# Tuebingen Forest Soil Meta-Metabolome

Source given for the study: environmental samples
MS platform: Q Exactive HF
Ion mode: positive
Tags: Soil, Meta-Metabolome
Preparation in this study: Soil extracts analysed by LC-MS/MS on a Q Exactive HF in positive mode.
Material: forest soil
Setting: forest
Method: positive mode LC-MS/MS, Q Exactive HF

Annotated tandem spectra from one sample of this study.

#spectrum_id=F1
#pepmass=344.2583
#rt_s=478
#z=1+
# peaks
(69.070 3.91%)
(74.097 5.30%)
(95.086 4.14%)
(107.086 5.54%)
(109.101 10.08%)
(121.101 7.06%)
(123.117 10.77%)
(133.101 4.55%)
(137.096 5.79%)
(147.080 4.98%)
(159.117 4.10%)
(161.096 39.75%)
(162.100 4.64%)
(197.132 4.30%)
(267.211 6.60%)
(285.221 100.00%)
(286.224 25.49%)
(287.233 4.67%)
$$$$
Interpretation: Composition C22H34NO2+; not identified further.
Fragment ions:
  74.097 = C4H12N+
  95.086 = C7H11+
  107.086 = C8H11+
  109.101 = C8H13+
  123.117 = C9H15+
  137.096 = C9H13O+
  147.080 = C10H11O+ loss of C12H23NO
  159.117 = C12H15+ loss of C10H19NO2
  161.096 = C11H13O+ loss of C11H21NO
  197.132 = C15H17+ loss of C7H17NO2
  267.211 = C20H27+ loss of C2H7NO2
  285.221 = C20H29O+ loss of C2H5NO

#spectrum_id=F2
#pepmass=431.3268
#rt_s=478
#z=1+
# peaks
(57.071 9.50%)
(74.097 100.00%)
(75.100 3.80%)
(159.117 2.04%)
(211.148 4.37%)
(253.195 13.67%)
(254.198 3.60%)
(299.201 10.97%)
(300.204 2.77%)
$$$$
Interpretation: Best ion formula, uncertain: C26H43N2O3+.
Fragment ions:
  57.071 = C4H9+
  74.097 = C4H12N+
  211.148 = C16H19+
  253.195 = C19H25+ loss of C7H18N2O3
  299.201 = C20H27O2+ loss of C6H16N2O

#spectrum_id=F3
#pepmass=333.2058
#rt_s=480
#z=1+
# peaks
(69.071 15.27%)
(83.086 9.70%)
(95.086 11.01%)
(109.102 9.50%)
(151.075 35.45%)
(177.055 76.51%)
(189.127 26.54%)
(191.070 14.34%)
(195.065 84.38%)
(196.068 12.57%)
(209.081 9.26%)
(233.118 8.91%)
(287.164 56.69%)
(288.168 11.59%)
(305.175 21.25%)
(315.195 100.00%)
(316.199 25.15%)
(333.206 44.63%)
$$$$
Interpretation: Composition C20H29O4+; not identified further.
Fragment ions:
  69.071 = C5H9+
  83.086 = C6H11+
  95.086 = C7H11+
  109.102 = C8H13+
  151.075 = C9H11O2+ loss of C11H18O2
  177.055 = C10H9O3+ loss of C10H20O
  189.127 = C13H17O+ loss of C7H12O3
  195.065 = C10H11O4+ loss of C10H18
  209.081 = C11H13O4+ loss of C9H16
  233.118 = C14H17O3+ loss of C6H12O
  287.164 = C18H23O3+ loss of C2H6O
  305.175 = C18H25O4+ loss of C2H4
  315.195 = C20H27O3+ loss of H2O
  333.206 = precursor

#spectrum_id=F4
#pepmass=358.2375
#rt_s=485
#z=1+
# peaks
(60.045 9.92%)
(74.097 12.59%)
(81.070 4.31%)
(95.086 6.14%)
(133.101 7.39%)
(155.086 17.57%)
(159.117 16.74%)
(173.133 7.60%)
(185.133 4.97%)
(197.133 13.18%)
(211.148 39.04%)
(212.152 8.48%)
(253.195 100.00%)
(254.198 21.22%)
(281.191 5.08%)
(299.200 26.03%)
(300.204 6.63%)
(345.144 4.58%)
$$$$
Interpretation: Ion C22H32NO3+, likely [M+H]+ of C22H31NO3; structure open. Class: Prenol lipids.
Structure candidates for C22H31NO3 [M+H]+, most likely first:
  CC(=O)NC1CC2C(C)(C(=O)O)CCCC2(C)c2ccc(C(C)C)cc21 (in silico) (0.12)
  none of these (0.88)
Fragment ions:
  60.045 = C2H6NO+
  74.097 = C4H12N+
  81.070 = C6H9+
  95.086 = C7H11+
  155.086 = C12H11+
  159.117 = C12H15+ loss of C10H17NO3
  173.133 = C13H17+ loss of C9H15NO3
  185.133 = C14H17+ loss of C8H15NO3
  197.133 = C15H17+ loss of C7H15NO3
  211.148 = C16H19+ loss of C6H13NO3
  253.195 = C19H25+ loss of C3H7NO3
  281.191 = C20H25O+ loss of C2H7NO2
  299.200 = C20H27O2+ loss of C2H5NO

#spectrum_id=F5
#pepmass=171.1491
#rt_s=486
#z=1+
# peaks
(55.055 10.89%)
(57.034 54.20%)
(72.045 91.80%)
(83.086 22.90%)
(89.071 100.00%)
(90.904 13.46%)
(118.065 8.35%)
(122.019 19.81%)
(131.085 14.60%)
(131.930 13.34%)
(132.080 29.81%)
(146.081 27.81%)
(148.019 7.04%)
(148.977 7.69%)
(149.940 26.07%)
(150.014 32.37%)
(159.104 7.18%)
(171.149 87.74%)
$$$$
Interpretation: Ion C9H19N2O+, likely [M+H]+ of C9H18N2O; structure open.
Fragment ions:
  55.055 = C4H7+ loss of C5H12N2O
  57.034 = C3H5O+ loss of C6H14N2
  72.045 = C3H6NO+ loss of C6H13N
  83.086 = C6H11+ loss of C3H8N2O
  89.071 = C3H9N2O+ loss of C6H10
  171.149 = precursor

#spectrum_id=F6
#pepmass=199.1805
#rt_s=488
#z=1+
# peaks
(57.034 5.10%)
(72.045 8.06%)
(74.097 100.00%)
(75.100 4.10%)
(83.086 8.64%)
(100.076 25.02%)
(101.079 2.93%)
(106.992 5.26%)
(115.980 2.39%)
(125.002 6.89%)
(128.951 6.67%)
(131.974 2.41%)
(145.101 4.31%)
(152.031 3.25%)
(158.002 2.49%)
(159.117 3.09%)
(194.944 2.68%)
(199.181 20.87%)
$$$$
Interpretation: Ion C11H23N2O+, likely [M+H]+ of C11H22N2O; structure open. Class: Organic carbonic acids and derivatives.
Structure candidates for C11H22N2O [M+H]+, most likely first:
  3-cyclohexyl-1,1-diethylurea, CCN(CC)C(=O)NC1CCCCC1 (0.45)
  none of these (0.55)
Fragment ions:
  57.034 = C3H5O+ loss of C8H18N2
  72.045 = C3H6NO+ loss of C8H17N
  74.097 = C4H12N+ loss of C7H11NO
  83.086 = C6H11+ loss of C5H12N2O
  100.076 = C5H10NO+ loss of C6H13N
  199.181 = precursor

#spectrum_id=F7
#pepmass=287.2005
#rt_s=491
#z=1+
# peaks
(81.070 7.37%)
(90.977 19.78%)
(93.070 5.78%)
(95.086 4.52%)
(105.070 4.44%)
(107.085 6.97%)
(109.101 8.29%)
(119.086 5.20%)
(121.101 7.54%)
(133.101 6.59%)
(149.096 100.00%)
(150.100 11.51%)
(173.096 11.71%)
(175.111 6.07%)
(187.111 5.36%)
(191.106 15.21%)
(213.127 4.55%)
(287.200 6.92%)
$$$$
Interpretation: Ion C19H27O2+, likely [M+H]+ of C19H26O2; structure open.
Fragment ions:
  81.070 = C6H9+
  93.070 = C7H9+ loss of C12H18O2
  95.086 = C7H11+ loss of C12H16O2
  105.070 = C8H9+ loss of C11H18O2
  107.085 = C8H11+ loss of C11H16O2
  109.101 = C8H13+ loss of C11H14O2
  119.086 = C9H11+ loss of C10H16O2
  149.096 = C10H13O+ loss of C9H14O
  173.096 = C12H13O+ loss of C7H14O
  175.111 = C12H15O+ loss of C7H12O
  187.111 = C13H15O+ loss of C6H12O
  191.106 = C12H15O2+ loss of C7H12
  213.127 = C15H17O+ loss of C4H10O
  287.200 = precursor

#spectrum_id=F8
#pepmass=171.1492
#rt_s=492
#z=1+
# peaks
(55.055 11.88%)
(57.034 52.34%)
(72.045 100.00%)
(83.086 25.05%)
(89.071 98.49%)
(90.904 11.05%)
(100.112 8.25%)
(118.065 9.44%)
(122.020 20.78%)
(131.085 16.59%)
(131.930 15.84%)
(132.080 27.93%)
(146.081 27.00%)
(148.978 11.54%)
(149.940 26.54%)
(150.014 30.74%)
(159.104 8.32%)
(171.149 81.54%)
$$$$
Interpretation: Ion C9H19N2O+, likely [M+H]+ of C9H18N2O; structure open.
Fragment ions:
  55.055 = C4H7+ loss of C5H12N2O
  57.034 = C3H5O+ loss of C6H14N2
  72.045 = C3H6NO+ loss of C6H13N
  83.086 = C6H11+ loss of C3H8N2O
  89.071 = C3H9N2O+ loss of C6H10
  100.112 = C6H14N+ loss of C3H5NO
  171.149 = precursor
